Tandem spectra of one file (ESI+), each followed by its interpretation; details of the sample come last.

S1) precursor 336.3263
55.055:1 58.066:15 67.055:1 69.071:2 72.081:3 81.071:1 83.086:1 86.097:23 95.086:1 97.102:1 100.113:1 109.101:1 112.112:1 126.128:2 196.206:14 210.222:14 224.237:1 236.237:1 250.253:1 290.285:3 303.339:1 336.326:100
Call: Tentative composition C22H42NO+. (p = 0.89). Retention time: 11.7 min.
Peak formulas, by exact mass: 336.326 = C22H42NO+ (precursor); 290.285 = C20H36N+; 250.253 = C17H32N+; 210.222 = C14H28N+; 196.206 = C13H26N+; 126.128 = C8H16N+; 95.086 = C7H11+; 86.097 = C5H12N+; 72.081 = C4H10N+; 69.071 = C5H9+; 58.066 = C3H8N+

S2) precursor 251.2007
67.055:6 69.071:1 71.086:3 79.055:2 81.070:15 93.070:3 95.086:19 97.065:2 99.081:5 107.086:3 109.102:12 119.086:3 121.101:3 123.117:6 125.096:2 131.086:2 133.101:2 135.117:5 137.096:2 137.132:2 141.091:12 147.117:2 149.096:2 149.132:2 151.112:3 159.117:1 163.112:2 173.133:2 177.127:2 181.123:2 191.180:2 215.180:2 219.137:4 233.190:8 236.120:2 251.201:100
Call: The ion is C16H27O2+. (p = 1.00). Retention time: 11.7 min.
Peak formulas, by exact mass: 251.201 = C16H27O2+ (precursor); 233.190 = C16H25O+; 215.180 = C16H23+; 191.180 = C14H23+; 181.123 = C11H17O2+; 177.127 = C12H17O+; 173.133 = C13H17+; 163.112 = C11H15O+; 151.112 = C10H15O+; 149.132 = C11H17+; 149.096 = C10H13O+; 147.117 = C11H15+; 141.091 = C8H13O2+; 137.132 = C10H17+; 137.096 = C9H13O+; 135.117 = C10H15+; 133.101 = C10H13+; 131.086 = C10H11+; 125.096 = C8H13O+; 123.117 = C9H15+; 121.101 = C9H13+; 119.086 = C9H11+; 109.102 = C8H13+; 107.086 = C8H11+; 99.081 = C6H11O+; 97.065 = C6H9O+; 95.086 = C7H11+; 93.070 = C7H9+; 81.070 = C6H9+; 79.055 = C6H7+; 71.086 = C5H11+; 69.071 = C5H9+; 67.055 = C5H7+

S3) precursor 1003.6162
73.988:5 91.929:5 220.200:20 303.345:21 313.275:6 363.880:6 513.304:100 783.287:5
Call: No confident match or formula. Retention time: 11.8 min.

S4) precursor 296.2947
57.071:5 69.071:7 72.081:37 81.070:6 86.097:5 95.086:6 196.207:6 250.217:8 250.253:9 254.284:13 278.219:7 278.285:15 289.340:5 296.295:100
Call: The ion is C19H38NO+. (p = 0.97). Retention time: 11.8 min.
Peak formulas, by exact mass: 296.295 = C19H38NO+ (precursor); 278.285 = C19H36N+; 254.284 = C17H36N+; 250.253 = C17H32N+; 196.207 = C13H26N+; 95.086 = C7H11+; 86.097 = C5H12N+; 81.070 = C6H9+; 72.081 = C4H10N+; 69.071 = C5H9+; 57.071 = C4H9+

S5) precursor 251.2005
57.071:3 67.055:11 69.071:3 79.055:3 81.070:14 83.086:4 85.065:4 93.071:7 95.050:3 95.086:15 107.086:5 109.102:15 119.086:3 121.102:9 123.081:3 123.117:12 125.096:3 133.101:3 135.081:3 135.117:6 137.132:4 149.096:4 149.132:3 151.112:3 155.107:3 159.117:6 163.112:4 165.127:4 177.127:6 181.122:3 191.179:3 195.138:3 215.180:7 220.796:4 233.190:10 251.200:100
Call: The ion is C16H27O2+. Class: Fatty Acyls. (p = 1.00). Retention time: 11.8 min.
Peak formulas, by exact mass: 251.200 = C16H27O2+ (precursor); 233.190 = C16H25O+; 215.180 = C16H23+; 181.122 = C11H17O2+; 177.127 = C12H17O+; 165.127 = C11H17O+; 163.112 = C11H15O+; 155.107 = C9H15O2+; 151.112 = C10H15O+; 149.132 = C11H17+; 149.096 = C10H13O+; 137.132 = C10H17+; 135.117 = C10H15+; 135.081 = C9H11O+; 133.101 = C10H13+; 125.096 = C8H13O+; 123.117 = C9H15+; 123.081 = C8H11O+; 121.102 = C9H13+; 119.086 = C9H11+; 109.102 = C8H13+; 107.086 = C8H11+; 95.086 = C7H11+; 95.050 = C6H7O+; 93.071 = C7H9+; 85.065 = C5H9O+; 83.086 = C6H11+; 81.070 = C6H9+; 79.055 = C6H7+; 69.071 = C5H9+; 67.055 = C5H7+; 57.071 = C4H9+

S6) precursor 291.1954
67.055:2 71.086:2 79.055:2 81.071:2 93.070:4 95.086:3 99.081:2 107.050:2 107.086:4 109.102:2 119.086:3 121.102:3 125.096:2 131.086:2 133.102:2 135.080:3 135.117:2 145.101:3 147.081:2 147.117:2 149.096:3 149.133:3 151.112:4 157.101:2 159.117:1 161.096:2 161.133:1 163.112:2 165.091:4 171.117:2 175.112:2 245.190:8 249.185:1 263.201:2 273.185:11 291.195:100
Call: The ion is C18H27O3+. (p = 0.99). Retention time: 11.8 min.
Peak formulas, by exact mass: 291.195 = C18H27O3+ (precursor); 273.185 = C18H25O2+; 263.201 = C17H27O2+; 249.185 = C16H25O2+; 245.190 = C17H25O+; 175.112 = C12H15O+; 171.117 = C13H15+; 165.091 = C10H13O2+; 163.112 = C11H15O+; 161.133 = C12H17+; 161.096 = C11H13O+; 159.117 = C12H15+; 157.101 = C12H13+; 151.112 = C10H15O+; 149.133 = C11H17+; 149.096 = C10H13O+; 147.117 = C11H15+; 147.081 = C10H11O+; 145.101 = C11H13+; 135.117 = C10H15+; 135.080 = C9H11O+; 133.102 = C10H13+; 131.086 = C10H11+; 125.096 = C8H13O+; 121.102 = C9H13+; 119.086 = C9H11+; 109.102 = C8H13+; 107.086 = C8H11+; 107.050 = C7H7O+; 99.081 = C6H11O+; 95.086 = C7H11+; 93.070 = C7H9+; 81.071 = C6H9+; 79.055 = C6H7+; 71.086 = C5H11+; 67.055 = C5H7+

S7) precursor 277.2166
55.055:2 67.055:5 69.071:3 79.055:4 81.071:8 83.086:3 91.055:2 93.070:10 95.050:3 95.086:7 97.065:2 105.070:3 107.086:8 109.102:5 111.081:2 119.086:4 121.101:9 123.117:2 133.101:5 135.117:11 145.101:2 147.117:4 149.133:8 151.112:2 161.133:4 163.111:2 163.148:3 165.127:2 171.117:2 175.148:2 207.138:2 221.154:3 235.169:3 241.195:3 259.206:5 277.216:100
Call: The ion is C18H29O2+. (p = 1.00). Retention time: 11.9 min.
Peak formulas, by exact mass: 277.216 = C18H29O2+ (precursor); 259.206 = C18H27O+; 241.195 = C18H25+; 235.169 = C15H23O2+; 221.154 = C14H21O2+; 207.138 = C13H19O2+; 175.148 = C13H19+; 165.127 = C11H17O+; 163.148 = C12H19+; 163.111 = C11H15O+; 161.133 = C12H17+; 151.112 = C10H15O+; 149.133 = C11H17+; 147.117 = C11H15+; 145.101 = C11H13+; 135.117 = C10H15+; 133.101 = C10H13+; 123.117 = C9H15+; 121.101 = C9H13+; 119.086 = C9H11+; 111.081 = C7H11O+; 109.102 = C8H13+; 107.086 = C8H11+; 105.070 = C8H9+; 97.065 = C6H9O+; 95.086 = C7H11+; 95.050 = C6H7O+; 93.070 = C7H9+; 91.055 = C7H7+; 83.086 = C6H11+; 81.071 = C6H9+; 79.055 = C6H7+; 69.071 = C5H9+; 67.055 = C5H7+; 55.055 = C4H7+

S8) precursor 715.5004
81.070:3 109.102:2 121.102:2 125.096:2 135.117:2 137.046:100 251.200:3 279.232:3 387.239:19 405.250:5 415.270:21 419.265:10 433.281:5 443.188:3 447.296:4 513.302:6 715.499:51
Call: Not annotated. Retention time: 11.9 min.

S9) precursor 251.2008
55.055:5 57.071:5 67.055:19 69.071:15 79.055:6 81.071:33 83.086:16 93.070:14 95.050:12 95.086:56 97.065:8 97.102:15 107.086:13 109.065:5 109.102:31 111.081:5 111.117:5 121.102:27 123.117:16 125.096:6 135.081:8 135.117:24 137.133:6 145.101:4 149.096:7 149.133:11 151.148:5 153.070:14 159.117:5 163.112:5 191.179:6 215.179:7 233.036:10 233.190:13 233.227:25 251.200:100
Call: The ion is C16H27O2+. Class: Fatty Acyls. (p = 1.00). Retention time: 11.9 min.
Peak formulas, by exact mass: 251.200 = C16H27O2+ (precursor); 233.190 = C16H25O+; 215.179 = C16H23+; 191.179 = C14H23+; 163.112 = C11H15O+; 151.148 = C11H19+; 149.133 = C11H17+; 149.096 = C10H13O+; 137.133 = C10H17+; 135.117 = C10H15+; 135.081 = C9H11O+; 125.096 = C8H13O+; 123.117 = C9H15+; 121.102 = C9H13+; 111.117 = C8H15+; 111.081 = C7H11O+; 109.102 = C8H13+; 109.065 = C7H9O+; 107.086 = C8H11+; 97.102 = C7H13+; 97.065 = C6H9O+; 95.086 = C7H11+; 95.050 = C6H7O+; 93.070 = C7H9+; 83.086 = C6H11+; 81.071 = C6H9+; 79.055 = C6H7+; 69.071 = C5H9+; 67.055 = C5H7+; 57.071 = C4H9+; 55.055 = C4H7+

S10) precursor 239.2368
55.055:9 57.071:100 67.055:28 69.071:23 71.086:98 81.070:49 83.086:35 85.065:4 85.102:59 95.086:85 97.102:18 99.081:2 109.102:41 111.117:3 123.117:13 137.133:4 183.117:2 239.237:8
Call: The ion is C16H31O+. Class: Fatty Acyls. (p = 1.00). Retention time: 11.9 min.
Peak formulas, by exact mass: 239.237 = C16H31O+ (precursor); 137.133 = C10H17+; 123.117 = C9H15+; 109.102 = C8H13+; 97.102 = C7H13+; 95.086 = C7H11+; 85.102 = C6H13+; 83.086 = C6H11+; 81.070 = C6H9+; 71.086 = C5H11+; 69.071 = C5H9+; 67.055 = C5H7+; 57.071 = C4H9+; 55.055 = C4H7+

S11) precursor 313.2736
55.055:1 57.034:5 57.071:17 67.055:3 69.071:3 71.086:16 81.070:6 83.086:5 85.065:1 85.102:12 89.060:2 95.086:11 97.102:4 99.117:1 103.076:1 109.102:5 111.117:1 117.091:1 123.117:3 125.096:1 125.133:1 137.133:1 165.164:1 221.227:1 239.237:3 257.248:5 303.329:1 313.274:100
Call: The ion is C19H37O3+. Class: Glycerolipids. (p = 1.00). Retention time: 11.9 min.
Peak formulas, by exact mass: 313.274 = C19H37O3+ (precursor); 257.248 = C16H33O2+; 239.237 = C16H31O+; 137.133 = C10H17+; 125.133 = C9H17+; 123.117 = C9H15+; 111.117 = C8H15+; 109.102 = C8H13+; 103.076 = C5H11O2+; 99.117 = C7H15+; 97.102 = C7H13+; 95.086 = C7H11+; 85.102 = C6H13+; 83.086 = C6H11+; 81.070 = C6H9+; 71.086 = C5H11+; 69.071 = C5H9+; 67.055 = C5H7+; 57.071 = C4H9+; 57.034 = C3H5O+; 55.055 = C4H7+

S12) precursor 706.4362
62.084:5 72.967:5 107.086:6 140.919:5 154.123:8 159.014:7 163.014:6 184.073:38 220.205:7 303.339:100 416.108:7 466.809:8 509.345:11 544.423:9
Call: Unassigned. Retention time: 11.9 min.

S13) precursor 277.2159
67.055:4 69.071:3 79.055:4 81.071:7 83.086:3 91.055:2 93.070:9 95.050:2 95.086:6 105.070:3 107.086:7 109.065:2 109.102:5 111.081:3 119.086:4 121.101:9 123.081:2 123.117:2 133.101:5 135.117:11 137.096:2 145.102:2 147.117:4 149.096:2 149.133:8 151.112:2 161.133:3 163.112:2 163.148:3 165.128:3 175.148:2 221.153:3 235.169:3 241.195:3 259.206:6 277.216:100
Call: The ion is C18H29O2+. (p = 1.00). Retention time: 12.0 min.
Peak formulas, by exact mass: 277.216 = C18H29O2+ (precursor); 259.206 = C18H27O+; 241.195 = C18H25+; 235.169 = C15H23O2+; 221.153 = C14H21O2+; 175.148 = C13H19+; 165.128 = C11H17O+; 163.148 = C12H19+; 163.112 = C11H15O+; 161.133 = C12H17+; 151.112 = C10H15O+; 149.133 = C11H17+; 149.096 = C10H13O+; 147.117 = C11H15+; 145.102 = C11H13+; 137.096 = C9H13O+; 135.117 = C10H15+; 133.101 = C10H13+; 123.117 = C9H15+; 123.081 = C8H11O+; 121.101 = C9H13+; 119.086 = C9H11+; 111.081 = C7H11O+; 109.102 = C8H13+; 109.065 = C7H9O+; 107.086 = C8H11+; 105.070 = C8H9+; 95.086 = C7H11+; 95.050 = C6H7O+; 93.070 = C7H9+; 91.055 = C7H7+; 83.086 = C6H11+; 81.071 = C6H9+; 79.055 = C6H7+; 69.071 = C5H9+; 67.055 = C5H7+

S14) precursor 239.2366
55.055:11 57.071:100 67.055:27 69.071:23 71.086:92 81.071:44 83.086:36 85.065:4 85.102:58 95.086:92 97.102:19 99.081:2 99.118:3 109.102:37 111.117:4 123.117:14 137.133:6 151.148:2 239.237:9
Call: The ion is C16H31O+. Class: Fatty Acyls. (p = 1.00). Retention time: 12.0 min.
Peak formulas, by exact mass: 239.237 = C16H31O+ (precursor); 137.133 = C10H17+; 123.117 = C9H15+; 109.102 = C8H13+; 97.102 = C7H13+; 95.086 = C7H11+; 85.102 = C6H13+; 85.065 = C5H9O+; 83.086 = C6H11+; 81.071 = C6H9+; 71.086 = C5H11+; 69.071 = C5H9+; 67.055 = C5H7+; 57.071 = C4H9+; 55.055 = C4H7+

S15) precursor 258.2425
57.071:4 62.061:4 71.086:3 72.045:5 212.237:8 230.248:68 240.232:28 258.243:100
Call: C15H32NO2+; most likely C15H31NO2 as [M+H]+. No structure assigned. Class: Carboxylic acids and derivatives. (p = 0.93). Retention time: 12.0 min.
Ranked candidates for C15H31NO2 [M+H]+: CCCCCCCCCCCCN(C=O)CCO (in silico) (0.20); not listed (0.80)
Peak formulas, by exact mass: 258.243 = C15H32NO2+ (precursor); 240.232 = C15H30NO+; 230.248 = C14H32NO+; 212.237 = C14H30N+; 72.045 = C3H6NO+; 71.086 = C5H11+; 62.061 = C2H8NO+; 57.071 = C4H9+

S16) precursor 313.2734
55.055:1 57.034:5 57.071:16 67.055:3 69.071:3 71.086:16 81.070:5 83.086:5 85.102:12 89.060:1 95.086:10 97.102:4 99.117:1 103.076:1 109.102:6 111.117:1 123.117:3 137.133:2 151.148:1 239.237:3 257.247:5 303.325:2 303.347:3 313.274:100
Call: The ion is C19H37O3+. Class: Glycerolipids. (p = 1.00). Retention time: 12.0 min.
Peak formulas, by exact mass: 313.274 = C19H37O3+ (precursor); 257.247 = C16H33O2+; 239.237 = C16H31O+; 137.133 = C10H17+; 123.117 = C9H15+; 111.117 = C8H15+; 109.102 = C8H13+; 103.076 = C5H11O2+; 99.117 = C7H15+; 97.102 = C7H13+; 95.086 = C7H11+; 85.102 = C6H13+; 83.086 = C6H11+; 81.070 = C6H9+; 71.086 = C5H11+; 69.071 = C5H9+; 67.055 = C5H7+; 57.071 = C4H9+; 57.034 = C3H5O+; 55.055 = C4H7+

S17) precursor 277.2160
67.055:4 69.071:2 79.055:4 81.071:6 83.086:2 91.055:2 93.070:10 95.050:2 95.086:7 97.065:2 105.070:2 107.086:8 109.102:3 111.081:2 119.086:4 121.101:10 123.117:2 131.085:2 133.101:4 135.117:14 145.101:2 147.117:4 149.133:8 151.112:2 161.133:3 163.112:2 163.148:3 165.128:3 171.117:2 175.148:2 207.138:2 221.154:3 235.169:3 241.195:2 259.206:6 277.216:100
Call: The ion is C18H29O2+. (p = 1.00). Retention time: 12.1 min.
Peak formulas, by exact mass: 277.216 = C18H29O2+ (precursor); 259.206 = C18H27O+; 241.195 = C18H25+; 235.169 = C15H23O2+; 221.154 = C14H21O2+; 207.138 = C13H19O2+; 175.148 = C13H19+; 165.128 = C11H17O+; 163.148 = C12H19+; 163.112 = C11H15O+; 161.133 = C12H17+; 151.112 = C10H15O+; 149.133 = C11H17+; 147.117 = C11H15+; 145.101 = C11H13+; 135.117 = C10H15+; 133.101 = C10H13+; 131.085 = C10H11+; 123.117 = C9H15+; 121.101 = C9H13+; 119.086 = C9H11+; 111.081 = C7H11O+; 109.102 = C8H13+; 107.086 = C8H11+; 105.070 = C8H9+; 97.065 = C6H9O+; 95.086 = C7H11+; 95.050 = C6H7O+; 93.070 = C7H9+; 91.055 = C7H7+; 83.086 = C6H11+; 81.071 = C6H9+; 79.055 = C6H7+; 69.071 = C5H9+; 67.055 = C5H7+

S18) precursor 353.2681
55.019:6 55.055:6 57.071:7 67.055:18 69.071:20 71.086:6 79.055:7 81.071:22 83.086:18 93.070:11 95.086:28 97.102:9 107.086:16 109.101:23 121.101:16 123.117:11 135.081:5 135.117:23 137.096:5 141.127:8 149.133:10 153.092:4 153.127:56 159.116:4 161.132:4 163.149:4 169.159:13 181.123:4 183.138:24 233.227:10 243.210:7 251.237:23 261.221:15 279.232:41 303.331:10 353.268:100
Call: The ion is C21H37O4+. (p = 1.00). Retention time: 12.1 min.
Peak formulas, by exact mass: 353.268 = C21H37O4+ (precursor); 279.232 = C18H31O2+; 251.237 = C17H31O+; 233.227 = C17H29+; 183.138 = C11H19O2+; 181.123 = C11H17O2+; 169.159 = C11H21O+; 163.149 = C12H19+; 161.132 = C12H17+; 159.116 = C12H15+; 153.127 = C10H17O+; 153.092 = C9H13O2+; 149.133 = C11H17+; 141.127 = C9H17O+; 137.096 = C9H13O+; 135.117 = C10H15+; 135.081 = C9H11O+; 123.117 = C9H15+; 121.101 = C9H13+; 109.101 = C8H13+; 107.086 = C8H11+; 97.102 = C7H13+; 95.086 = C7H11+; 93.070 = C7H9+; 83.086 = C6H11+; 81.071 = C6H9+; 79.055 = C6H7+; 71.086 = C5H11+; 69.071 = C5H9+; 67.055 = C5H7+; 57.071 = C4H9+; 55.055 = C4H7+; 55.019 = C3H3O+

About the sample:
Listed for the study as a whole: Synechococcus, environmental samples
Mass spectrometer: Orbitrap QExactive HF
Preparation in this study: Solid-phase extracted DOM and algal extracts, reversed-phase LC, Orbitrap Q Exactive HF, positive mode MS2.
Material: algal extract
Title: DOM Interlab-LCMS 2021 - lab15
